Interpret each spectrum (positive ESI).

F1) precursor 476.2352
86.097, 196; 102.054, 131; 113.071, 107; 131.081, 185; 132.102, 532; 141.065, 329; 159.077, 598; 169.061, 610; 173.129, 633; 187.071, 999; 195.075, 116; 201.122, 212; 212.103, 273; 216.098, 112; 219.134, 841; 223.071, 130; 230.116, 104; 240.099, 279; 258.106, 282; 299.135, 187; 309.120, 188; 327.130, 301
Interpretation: C19H34N5O9+; most likely C19H33N5O9 as [M+H]+. No structure assigned. Class: Carboxylic acids and derivatives. tR 154 s.
Annotated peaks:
  86.097 = C5H12N+
  102.054 = C4H8NO2+
  113.071 = C5H9N2O+
  131.081 = C5H11N2O2+
  132.102 = C6H14NO2+
  141.065 = C6H9N2O2+
  159.077 = C6H11N2O3+
  169.061 = C7H9N2O3+
  173.129 = C8H17N2O2+
  187.071 = C7H11N2O4+
  195.075 = C9H11N2O3+
  201.122 = C9H17N2O3+
  212.103 = C9H14N3O3+
  216.098 = C8H14N3O4+
  219.134 = C9H19N2O4+
  223.071 = C10H11N2O4+
  230.116 = C12H14N4O+•
  299.135 = C12H19N4O5+ loss of C7H15NO4
  309.120 = C15H19NO6+•
  327.130 = C13H19N4O6+ loss of C6H15NO3

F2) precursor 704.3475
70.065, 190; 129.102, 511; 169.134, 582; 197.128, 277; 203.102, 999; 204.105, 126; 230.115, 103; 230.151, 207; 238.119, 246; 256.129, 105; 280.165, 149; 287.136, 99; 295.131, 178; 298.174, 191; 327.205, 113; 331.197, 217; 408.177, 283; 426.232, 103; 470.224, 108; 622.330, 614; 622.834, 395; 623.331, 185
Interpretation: Ion C36H44F2N9O4+; neutral C36H43F2N9O4, RDBE 19; structure open. tR 165 s.
Annotated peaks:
  70.065 = C4H8N+
  129.102 = C6H13N2O+
  169.134 = C9H17N2O+
  197.128 = C10H17N2O2+
  203.102 = C8H15N2O4+
  230.115 = C10H12N7+
  280.165 = C14H22N3O3+
  331.197 = C20H25F2N2+
  426.232 = C20H30F2N5O3+
  623.331 = C34H41N9O3+•

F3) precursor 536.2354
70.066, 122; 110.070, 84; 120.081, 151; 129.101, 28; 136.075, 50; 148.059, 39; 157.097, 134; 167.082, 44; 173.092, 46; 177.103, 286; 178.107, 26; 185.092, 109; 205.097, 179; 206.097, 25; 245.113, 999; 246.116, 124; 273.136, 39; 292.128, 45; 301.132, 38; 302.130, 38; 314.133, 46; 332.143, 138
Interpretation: C24H34N5O9+; most likely C24H33N5O9 as [M+H]+. No structure assigned. tR 166 s.
Possible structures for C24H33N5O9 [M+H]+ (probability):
  NCC(=O)NC(Cc1ccccc1)C(=O)NC(CO)C(=O)N1CCCC1C(=O)NC(CCC(=O)O)C(=O)O (in silico): 22%
  not listed: 78%
Annotated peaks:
  70.066 = C4H8N+
  120.081 = C8H10N+
  136.075 = C8H10NO+
  157.097 = C7H13N2O2+
  167.082 = C8H11N2O2+
  173.092 = C7H13N2O3+
  185.092 = C8H13N2O3+
  205.097 = C11H13N2O2+
  245.113 = C10H17N2O5+

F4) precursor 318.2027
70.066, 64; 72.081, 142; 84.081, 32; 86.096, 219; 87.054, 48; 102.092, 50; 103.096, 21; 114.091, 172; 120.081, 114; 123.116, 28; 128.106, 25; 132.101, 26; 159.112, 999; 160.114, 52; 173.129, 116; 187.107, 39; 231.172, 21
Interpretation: C14H28N3O5+; most likely C14H27N3O5 as [M+H]+. No structure assigned. Class: Carboxylic acids and derivatives. tR 169 s.
Possible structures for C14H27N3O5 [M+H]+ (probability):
  Ser-Val-Leu, CC(C)CC(NC(=O)C(NC(=O)C(N)CO)C(C)C)C(=O)O: 14%
  Ser-Val-Ile, CCC(C)C(NC(=O)C(NC(=O)C(N)CO)C(C)C)C(=O)O: 7%
  not listed: 79%
Annotated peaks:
  70.066 = C4H8N+
  72.081 = C4H10N+
  86.096 = C5H12N+
  87.054 = C3H7N2O+
  102.092 = C5H12NO+
  114.091 = C6H12NO+
  120.081 = C8H10N+ loss of C6H18N2O5
  159.112 = C7H15N2O2+ loss of C7H13NO3

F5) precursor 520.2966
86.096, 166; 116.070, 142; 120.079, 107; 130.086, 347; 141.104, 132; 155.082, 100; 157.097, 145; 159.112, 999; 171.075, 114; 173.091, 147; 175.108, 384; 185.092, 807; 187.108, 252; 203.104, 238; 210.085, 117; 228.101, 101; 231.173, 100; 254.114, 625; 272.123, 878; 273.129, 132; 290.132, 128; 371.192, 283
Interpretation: C22H42N5O9+; most likely C22H41N5O9 as [M+H]+. No structure assigned. tR 184 s.
Annotated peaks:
  86.096 = C5H12N+
  116.070 = C5H10NO2+
  130.086 = C6H12NO2+
  155.082 = C7H11N2O2+
  157.097 = C7H13N2O2+
  159.112 = C7H15N2O2+
  173.091 = C7H13N2O3+
  175.108 = C7H15N2O3+
  185.092 = C8H13N2O3+
  187.108 = C8H15N2O3+
  228.101 = C14H14NO2+
  254.114 = C11H16N3O4+
  272.123 = C11H18N3O5+
  371.192 = C16H27N4O6+ loss of C6H15NO3

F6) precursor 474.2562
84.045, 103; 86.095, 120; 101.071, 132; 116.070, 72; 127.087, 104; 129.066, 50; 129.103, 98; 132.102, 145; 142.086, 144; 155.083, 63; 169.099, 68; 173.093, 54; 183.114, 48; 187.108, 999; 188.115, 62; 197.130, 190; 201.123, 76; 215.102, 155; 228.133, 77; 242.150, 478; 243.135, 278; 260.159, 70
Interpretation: Ion formula C20H36N5O8+; adduct and structure open. tR 188 s.
Annotated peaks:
  84.045 = C4H6NO+
  101.071 = C4H9N2O+
  116.070 = C5H10NO2+
  127.087 = C6H11N2O+
  129.066 = C5H9N2O2+
  129.103 = C6H13N2O+
  132.102 = C6H14NO2+
  142.086 = C7H12NO2+
  173.093 = C7H13N2O3+
  183.114 = C9H15N2O2+
  187.108 = C8H15N2O3+
  201.123 = C9H17N2O3+
  215.102 = C9H15N2O4+
  228.133 = C10H18N3O3+
  242.150 = C11H20N3O3+
  243.135 = C11H19N2O4+
  260.159 = C11H22N3O4+

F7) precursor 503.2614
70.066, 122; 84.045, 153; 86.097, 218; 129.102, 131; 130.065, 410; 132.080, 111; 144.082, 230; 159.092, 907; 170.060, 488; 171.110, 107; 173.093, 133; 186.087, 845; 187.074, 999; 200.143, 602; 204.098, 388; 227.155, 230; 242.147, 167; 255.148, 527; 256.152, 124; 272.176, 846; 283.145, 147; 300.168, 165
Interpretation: C24H35N6O6+; most likely C24H34N6O6 as [M+H]+. No structure assigned. Class: Polypeptides. tR 189 s.
Possible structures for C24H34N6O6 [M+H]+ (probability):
  CC(C)CC(NC(=O)C(N)Cc1c[nH]c2ccccc12)C(=O)NC(CCC(N)=O)C(=O)NCC(=O)O (in silico): 14%
  CCC(C)C(NC(=O)C(N)Cc1c[nH]c2ccccc12)C(=O)NC(CCC(N)=O)C(=O)NCC(=O)O (in silico): 5%
  not listed: 81%
Annotated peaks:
  70.066 = C4H8N+
  84.045 = C4H6NO+
  86.097 = C5H12N+
  129.102 = C6H13N2O+
  130.065 = C9H8N+
  132.080 = C9H10N+
  159.092 = C10H11N2+
  170.060 = C11H8NO+
  186.087 = C7H12N3O3+
  187.074 = C10H9N3O+•
  200.143 = C14H18N+
  204.098 = C7H14N3O4+
  227.155 = C15H19N2+
  242.147 = C9H18N6O2+•
  255.148 = C16H19N2O+
  272.176 = C16H22N3O+
  300.168 = C14H24N2O5+•

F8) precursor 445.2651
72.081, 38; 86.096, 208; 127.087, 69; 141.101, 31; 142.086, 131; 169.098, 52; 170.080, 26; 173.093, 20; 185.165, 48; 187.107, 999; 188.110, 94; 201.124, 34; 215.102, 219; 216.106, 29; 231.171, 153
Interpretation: C20H37N4O7+; most likely C20H36N4O7 as [M+H]+. No structure assigned. Class: Polypeptides. tR 197 s.
Possible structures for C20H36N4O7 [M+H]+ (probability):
  CC(C)CC(NC(=O)C(NC(=O)C(N)CC(=O)O)C(C)C)C(=O)NC(C(=O)O)C(C)C (in silico): 16%
  CCC(C)C(NC(=O)C(NC(=O)C(N)CC(=O)O)C(C)C)C(=O)NC(C(=O)O)C(C)C (in silico): 5%
  not listed: 79%
Annotated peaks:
  86.096 = C5H12N+
  127.087 = C6H11N2O+
  142.086 = C7H12NO2+
  169.098 = C8H13N2O2+
  185.165 = C10H21N2O+
  187.107 = C8H15N2O3+
  215.102 = C9H15N2O4+
  231.171 = C11H23N2O3+

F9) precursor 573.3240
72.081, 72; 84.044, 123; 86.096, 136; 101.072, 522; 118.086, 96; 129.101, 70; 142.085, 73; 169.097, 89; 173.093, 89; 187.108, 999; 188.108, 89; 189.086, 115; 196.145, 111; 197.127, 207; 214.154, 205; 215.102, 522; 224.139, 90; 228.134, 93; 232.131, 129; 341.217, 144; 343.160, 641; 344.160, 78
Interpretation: C25H45N6O9+; most likely C25H44N6O9 as [M+H]+. No structure assigned. tR 204 s.
Possible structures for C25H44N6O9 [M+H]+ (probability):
  CC(C)CC(NC(=O)C(CCC(N)=O)NC(=O)C(NC(=O)C(N)CC(=O)O)C(C)C)C(=O)NC(C(=O)O)C(C)C (in silico): 7%
  CCC(C)C(NC(=O)C(CCC(N)=O)NC(=O)C(NC(=O)C(N)CC(=O)O)C(C)C)C(=O)NC(C(=O)O)C(C)C (in silico): 4%
  not listed: 89%
Annotated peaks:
  72.081 = C4H10N+
  84.044 = C4H6NO+
  86.096 = C5H12N+
  101.072 = C4H9N2O+
  118.086 = C5H12NO2+
  142.085 = C7H12NO2+
  169.097 = C8H13N2O2+
  187.108 = C8H15N2O3+
  196.145 = C10H18N3O+
  197.127 = C8H15N5O+•
  214.154 = C10H20N3O2+
  215.102 = C9H15N2O4+
  224.139 = C11H18N3O2+
  228.134 = C10H18N3O3+
  343.160 = C14H23N4O6+

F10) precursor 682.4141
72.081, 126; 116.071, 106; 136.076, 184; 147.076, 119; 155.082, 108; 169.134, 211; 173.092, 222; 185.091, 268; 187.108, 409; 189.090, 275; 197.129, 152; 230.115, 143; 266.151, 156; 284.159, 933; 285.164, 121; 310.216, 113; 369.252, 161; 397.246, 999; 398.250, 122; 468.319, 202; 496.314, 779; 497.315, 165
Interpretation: C32H56N7O9+; most likely C32H55N7O9 as [M+H]+. No structure assigned. Class: Polypeptides. tR 206 s.
Annotated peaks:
  72.081 = C4H10N+
  116.071 = C5H10NO2+
  136.076 = C8H10NO+
  147.076 = C5H11N2O3+
  155.082 = C7H11N2O2+
  173.092 = C7H13N2O3+
  185.091 = C8H13N2O3+
  187.108 = C8H15N2O3+
  189.090 = C10H11N3O+•
  230.115 = C10H12N7+
  266.151 = C15H22O4+•
  310.216 = C21H28NO+

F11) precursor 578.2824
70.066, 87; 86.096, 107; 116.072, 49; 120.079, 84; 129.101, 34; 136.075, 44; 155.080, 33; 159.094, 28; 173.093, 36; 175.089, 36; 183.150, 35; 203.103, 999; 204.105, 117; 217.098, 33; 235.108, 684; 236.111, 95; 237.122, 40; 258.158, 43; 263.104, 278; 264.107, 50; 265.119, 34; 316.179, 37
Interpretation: C27H40N5O9+; most likely C27H39N5O9 as [M+H]+. No structure assigned. Class: Polypeptides. tR 207 s.
Possible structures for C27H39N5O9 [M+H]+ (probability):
  CC(C)CC(NC(=O)C(Cc1ccccc1)NC(=O)C(N)CC(=O)O)C(=O)N1CCCC1C(=O)NC(CO)C(=O)O (in silico): 11%
  CCC(C)C(NC(=O)C(Cc1ccccc1)NC(=O)C(N)CC(=O)O)C(=O)N1CCCC1C(=O)NC(CO)C(=O)O (in silico): 7%
  not listed: 82%
Annotated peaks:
  70.066 = C4H8N+
  86.096 = C5H12N+
  136.075 = C8H10NO+
  203.103 = C8H15N2O4+
  235.108 = C12H15N2O3+

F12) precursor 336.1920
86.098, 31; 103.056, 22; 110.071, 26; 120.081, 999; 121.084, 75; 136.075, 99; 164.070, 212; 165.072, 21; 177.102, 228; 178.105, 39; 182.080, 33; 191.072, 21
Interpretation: C17H26N3O4+; most likely C17H25N3O4 as [M+H]+. No structure assigned. tR 209 s.
Possible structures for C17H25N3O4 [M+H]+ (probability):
  Gly-Phe-Leu, CC(C)CC(NC(=O)C(Cc1ccccc1)NC(=O)CN)C(=O)O: 20%
  Gly-Phe-Ile, CCC(C)C(NC(=O)C(Cc1ccccc1)NC(=O)CN)C(=O)O: 6%
  Phe-Gly-Leu, CC(C)CC(NC(=O)CNC(=O)C(N)Cc1ccccc1)C(=O)O: 3%
  not listed: 71%
Annotated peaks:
  120.081 = C8H10N+
  136.075 = C8H10NO+
  164.070 = C9H10NO2+ loss of C8H16N2O2
  177.102 = C10H13N2O+ loss of C7H13NO3

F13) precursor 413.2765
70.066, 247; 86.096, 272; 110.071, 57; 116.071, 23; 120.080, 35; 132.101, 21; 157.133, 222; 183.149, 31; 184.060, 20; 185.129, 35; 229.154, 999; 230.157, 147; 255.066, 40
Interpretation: C20H37N4O5+; most likely C20H36N4O5 as [M+H]+. No structure assigned. Class: Polypeptides. tR 210 s.
Annotated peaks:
  70.066 = C4H8N+
  86.096 = C5H12N+
  110.071 = C5H8N3+
  157.133 = C8H17N2O+
  229.154 = C11H21N2O3+ loss of C9H16N2O2

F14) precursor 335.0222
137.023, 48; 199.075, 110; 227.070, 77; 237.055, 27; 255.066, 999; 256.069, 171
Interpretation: Ion formula C15H11O7S+; adduct and structure open. tR 217 s.
Annotated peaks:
  137.023 = C7H5O3+ loss of C8H6O4S
  199.075 = C13H11O2+ loss of C2O5S
  227.070 = C14H11O3+ loss of CO4S
  255.066 = C15H11O4+ loss of SO3

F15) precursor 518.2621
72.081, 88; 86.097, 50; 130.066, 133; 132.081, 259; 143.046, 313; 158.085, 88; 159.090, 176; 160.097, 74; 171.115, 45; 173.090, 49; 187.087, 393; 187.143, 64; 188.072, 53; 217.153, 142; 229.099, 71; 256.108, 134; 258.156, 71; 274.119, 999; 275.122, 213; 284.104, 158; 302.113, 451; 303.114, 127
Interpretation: C25H36N5O7+; most likely C25H35N5O7 as [M+H]+. No structure assigned. Class: Polypeptides. tR 221 s.
Possible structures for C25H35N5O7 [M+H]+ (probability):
  CC(C)C(NC(=O)C(NC(=O)C(Cc1c[nH]c2ccccc12)NC(=O)C(N)CC(=O)O)C(C)C)C(=O)O (in silico): 16%
  not listed: 84%
Annotated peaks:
  72.081 = C4H10N+
  86.097 = C5H12N+
  130.066 = C9H8N+
  132.081 = C9H10N+
  143.046 = C5H7N2O3+
  160.097 = C7H14NO3+
  187.087 = C11H11N2O+
  187.143 = C9H19N2O2+
  256.108 = C14H14N3O2+
  258.156 = C10H20N5O3+
  274.119 = C14H16N3O3+
  284.104 = C17H16O4+•
  302.113 = C15H16N3O4+

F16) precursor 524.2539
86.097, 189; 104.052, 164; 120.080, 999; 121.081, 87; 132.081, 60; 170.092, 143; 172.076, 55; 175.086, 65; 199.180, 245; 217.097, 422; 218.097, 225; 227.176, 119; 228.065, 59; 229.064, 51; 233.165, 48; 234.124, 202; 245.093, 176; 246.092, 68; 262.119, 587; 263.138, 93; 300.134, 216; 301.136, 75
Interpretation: C24H38N5O6S+; most likely C24H37N5O6S as [M+H]+. No structure assigned. Class: Polypeptides. tR 224 s.
Possible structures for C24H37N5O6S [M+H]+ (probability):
  CCC(C)C(NC(=O)C(CCSC)NC(=O)C(CC(N)=O)NC(=O)C(N)Cc1ccccc1)C(=O)O (in silico): 9%
  CSCCC(NC(=O)C(CC(N)=O)NC(=O)C(N)Cc1ccccc1)C(=O)NC(CC(C)C)C(=O)O (in silico): 5%
  not listed: 86%
Annotated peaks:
  86.097 = C5H12N+
  104.052 = C4H10NS+
  120.080 = C8H10N+
  132.081 = C9H10N+
  170.092 = C7H12N3O2+
  172.076 = C11H10NO+
  175.086 = C10H11N2O+
  199.180 = C11H23N2O+
  217.097 = C12H13N2O2+
  227.176 = C12H23N2O2+
  233.165 = C14H21N2O+
  234.124 = C12H16N3O2+
  245.093 = C8H15N5O2S+•
  262.119 = C13H16N3O3+
  263.138 = C14H19N2O3+

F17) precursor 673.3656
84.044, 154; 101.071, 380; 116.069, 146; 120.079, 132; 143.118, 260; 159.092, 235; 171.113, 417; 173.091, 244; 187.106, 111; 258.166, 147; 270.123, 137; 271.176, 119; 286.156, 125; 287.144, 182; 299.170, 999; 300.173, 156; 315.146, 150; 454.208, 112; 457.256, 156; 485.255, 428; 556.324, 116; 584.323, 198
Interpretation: C32H49N8O8+; most likely C32H48N8O8 as [M+H]+. No structure assigned. tR 224 s.
Possible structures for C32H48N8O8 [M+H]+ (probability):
  CC(C)CC(NC(=O)CN)C(=O)NC(CCC(N)=O)C(=O)NC(Cc1c[nH]c2ccccc12)C(=O)NC(C(=O)NC(C)C(=O)O)C(C)C (in silico): 10%
  not listed: 90%
Annotated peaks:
  84.044 = C4H6NO+
  101.071 = C4H9N2O+
  143.118 = C7H15N2O+
  159.092 = C10H11N2+
  171.113 = C8H15N2O2+
  258.166 = C9H20N7O2+
  270.123 = C15H16N3O2+
  271.176 = C12H23N4O3+
  286.156 = C18H22O3+•
  315.146 = C18H21NO4+•
  454.208 = C23H28N5O5+
  457.256 = C23H33N6O4+
  485.255 = C29H33N4O3+ loss of C3H16N4O5
  556.324 = C28H42N7O5+ loss of C4H7NO3
  584.323 = C32H40N8O3+•

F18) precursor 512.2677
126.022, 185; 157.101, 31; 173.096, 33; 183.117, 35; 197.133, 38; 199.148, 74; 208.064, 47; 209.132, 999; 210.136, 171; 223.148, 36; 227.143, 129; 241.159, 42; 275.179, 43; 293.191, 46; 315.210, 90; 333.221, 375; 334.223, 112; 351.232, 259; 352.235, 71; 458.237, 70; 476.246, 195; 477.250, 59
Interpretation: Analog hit: Taurocholic acid | CC(CCC(=O)NCCS(=O)(=O)O)C1CCC2C3C(O)CC4CC(O)CCC4(C)C3CC(O)C12C | [M+H-H2O]+ | delta +13.9793 | +O -H2. Ion formula C26H42NO7S+. Treat the relationship as a lead only. tR 241 s.
Annotated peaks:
  126.022 = C2H8NO3S+
  157.101 = C12H13+
  173.096 = C12H13O+
  183.117 = C14H15+
  197.133 = C15H17+
  199.148 = C15H19+
  208.064 = C7H14NO4S+
  209.132 = C16H17+
  223.148 = C17H19+
  227.143 = C16H19O+
  241.159 = C17H21O+
  333.221 = C24H29O+ loss of C2H13NO6S
  351.232 = C24H31O2+ loss of C2H11NO5S
  476.246 = C26H38NO5S+ loss of 2 H2O

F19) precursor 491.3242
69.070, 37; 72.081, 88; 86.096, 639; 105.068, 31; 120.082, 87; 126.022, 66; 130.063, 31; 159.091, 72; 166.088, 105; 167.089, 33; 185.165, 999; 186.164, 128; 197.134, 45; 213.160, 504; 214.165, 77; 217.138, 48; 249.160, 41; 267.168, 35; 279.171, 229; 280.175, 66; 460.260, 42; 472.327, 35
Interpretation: C26H43N4O5+; most likely C26H42N4O5 as [M+H]+. No structure assigned. Class: Polypeptides. tR 245 s.
Annotated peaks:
  72.081 = C4H10N+
  86.096 = C5H12N+
  159.091 = C10H11N2+
  185.165 = C10H21N2O+
  213.160 = C11H21N2O2+
  249.160 = C14H21N2O2+
  279.171 = C15H23N2O3+

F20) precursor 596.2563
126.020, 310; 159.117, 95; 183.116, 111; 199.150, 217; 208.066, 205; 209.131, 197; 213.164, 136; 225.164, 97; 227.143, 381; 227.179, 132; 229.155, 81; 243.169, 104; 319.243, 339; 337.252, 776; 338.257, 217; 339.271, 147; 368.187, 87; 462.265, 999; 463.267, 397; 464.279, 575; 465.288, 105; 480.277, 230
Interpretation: Ion formula C26H46NO10S2+; adduct and structure open. Class: Steroids and steroid derivatives. tR 250 s.
Annotated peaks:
  159.117 = C12H15+
  183.116 = C14H15+
  209.131 = C16H17+
  213.164 = C16H21+
  225.164 = C17H21+
  227.143 = C16H19O+
  227.179 = C17H23+
  319.243 = C24H31+
  337.252 = C24H33O+
  339.271 = C21H39OS+
  368.187 = C19H30NO4S+
  465.288 = C23H45O7S+ loss of C3HNO3S

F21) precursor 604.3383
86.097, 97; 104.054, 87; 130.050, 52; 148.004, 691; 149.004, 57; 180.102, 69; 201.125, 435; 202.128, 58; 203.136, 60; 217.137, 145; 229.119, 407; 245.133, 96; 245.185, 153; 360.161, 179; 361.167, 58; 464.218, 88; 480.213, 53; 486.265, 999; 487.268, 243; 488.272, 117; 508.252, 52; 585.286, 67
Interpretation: C27H50N5O8S+; most likely C27H49N5O8S as [M+H]+. No structure assigned. Class: Carboxylic acids and derivatives. tR 250 s.
Annotated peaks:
  86.097 = C5H12N+
  104.054 = C4H10NS+
  130.050 = C5H8NO3+
  180.102 = C10H14NO2+
  217.137 = C10H21N2OS+
  229.119 = C10H17N2O4+
  245.133 = C19H17+
  245.185 = C12H25N2O3+
  360.161 = C17H28O6S+•
  480.213 = C18H34N5O8S+ loss of C9H16

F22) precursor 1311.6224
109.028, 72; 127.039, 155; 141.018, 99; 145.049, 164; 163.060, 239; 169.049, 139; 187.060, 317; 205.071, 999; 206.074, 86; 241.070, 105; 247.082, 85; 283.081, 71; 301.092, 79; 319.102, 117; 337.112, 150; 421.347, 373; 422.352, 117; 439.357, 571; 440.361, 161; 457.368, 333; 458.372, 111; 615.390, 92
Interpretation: Ion formula C61H99O30+; adduct and structure open. Class: Organooxygen compounds. tR 251 s.
Annotated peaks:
  109.028 = C6H5O2+
  127.039 = C6H7O3+
  141.018 = C6H5O4+
  145.049 = C6H9O4+
  163.060 = C6H11O5+
  169.049 = C8H9O4+
  187.060 = C8H11O5+
  205.071 = C8H13O6+
  241.070 = C11H13O6+
  247.082 = C10H15O7+
  283.081 = C13H15O7+
  301.092 = C13H17O8+
  319.102 = C13H19O9+
  337.112 = C13H21O10+
  421.347 = C30H45O+
  439.357 = C30H47O2+
  457.368 = C30H49O3+

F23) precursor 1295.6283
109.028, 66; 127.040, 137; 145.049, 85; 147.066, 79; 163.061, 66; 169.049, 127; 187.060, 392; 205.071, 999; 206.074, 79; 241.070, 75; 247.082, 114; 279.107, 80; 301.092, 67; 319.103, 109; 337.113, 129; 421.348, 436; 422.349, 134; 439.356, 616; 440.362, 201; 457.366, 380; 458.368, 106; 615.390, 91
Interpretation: Ion formula C61H99O29+; adduct and structure open. Class: Organooxygen compounds. tR 253 s.
Annotated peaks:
  109.028 = C6H5O2+
  127.040 = C6H7O3+
  145.049 = C6H9O4+
  147.066 = C6H11O4+
  163.061 = C6H11O5+
  169.049 = C8H9O4+
  187.060 = C8H11O5+
  205.071 = C8H13O6+
  241.070 = C11H13O6+
  247.082 = C10H15O7+
  279.107 = C11H19O8+
  301.092 = C13H17O8+
  319.103 = C13H19O9+
  337.113 = C13H21O10+
  439.356 = C30H47O2+
  457.366 = C30H49O3+

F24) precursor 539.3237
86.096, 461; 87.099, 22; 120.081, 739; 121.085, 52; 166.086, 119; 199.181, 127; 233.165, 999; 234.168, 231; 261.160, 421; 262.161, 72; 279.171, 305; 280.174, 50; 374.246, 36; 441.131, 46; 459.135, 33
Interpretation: C30H43N4O5+; most likely C30H42N4O5 as [M+H]+. No structure assigned. Class: Polypeptides. tR 262 s.
Annotated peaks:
  86.096 = C5H12N+
  120.081 = C8H10N+
  166.086 = C9H12NO2+
  199.181 = C11H23N2O+
  233.165 = C14H21N2O+
  261.160 = C15H21N2O2+
  279.171 = C15H23N2O3+

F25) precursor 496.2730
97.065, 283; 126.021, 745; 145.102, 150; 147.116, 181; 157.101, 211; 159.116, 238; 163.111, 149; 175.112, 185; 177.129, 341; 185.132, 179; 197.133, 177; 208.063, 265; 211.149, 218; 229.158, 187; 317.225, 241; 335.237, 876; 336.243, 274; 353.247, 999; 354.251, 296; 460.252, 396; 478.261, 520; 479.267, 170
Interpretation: C26H42NO6S+; most likely C26H41NO6S as [M+H]+. No structure assigned. Class: Steroids and steroid derivatives. tR 264 s.
Possible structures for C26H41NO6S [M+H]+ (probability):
  CC(CCC(=O)NCCS(=O)(=O)O)C1CCC2C3CCC4CC(=O)CCC4(C)C3=CC(O)C12C (in silico): 10%
  CC(CCC(=O)NCCS(=O)(=O)O)C1CCC2C3C(=O)C=C4CC(O)CCC4(C)C3CCC12C (in silico): 4%
  CC(CCC(=O)NCCS(=O)(=O)O)C1CCC2C3=C(C(=O)CC21C)C1(C)CCC(O)CC1CC3 (in silico): 4%
  not listed: 82%
Annotated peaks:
  97.065 = C6H9O+
  126.021 = C2H8NO3S+
  145.102 = C11H13+
  147.116 = C11H15+
  157.101 = C12H13+
  159.116 = C12H15+
  163.111 = C11H15O+
  175.112 = C12H15O+
  185.132 = C14H17+
  208.063 = C7H14NO4S+
  211.149 = C16H19+
  229.158 = C16H21O+
  317.225 = C24H29+ loss of C2H13NO6S
  335.237 = C24H31O+ loss of C2H11NO5S
  353.247 = C24H33O2+ loss of C2H9NO4S
  460.252 = C26H38NO4S+ loss of 2 H2O
  478.261 = C26H40NO5S+ loss of H2O

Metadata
Source: Acinonyx jubatus
Acquired on: maXis
Study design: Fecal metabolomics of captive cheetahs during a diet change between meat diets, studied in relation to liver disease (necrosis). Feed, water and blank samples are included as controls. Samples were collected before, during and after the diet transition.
Method: C18 positive ESI maXis
Time: DAY 21
Health: healthy
Treatment: diet change to new meat diet
Material: feces
Dataset: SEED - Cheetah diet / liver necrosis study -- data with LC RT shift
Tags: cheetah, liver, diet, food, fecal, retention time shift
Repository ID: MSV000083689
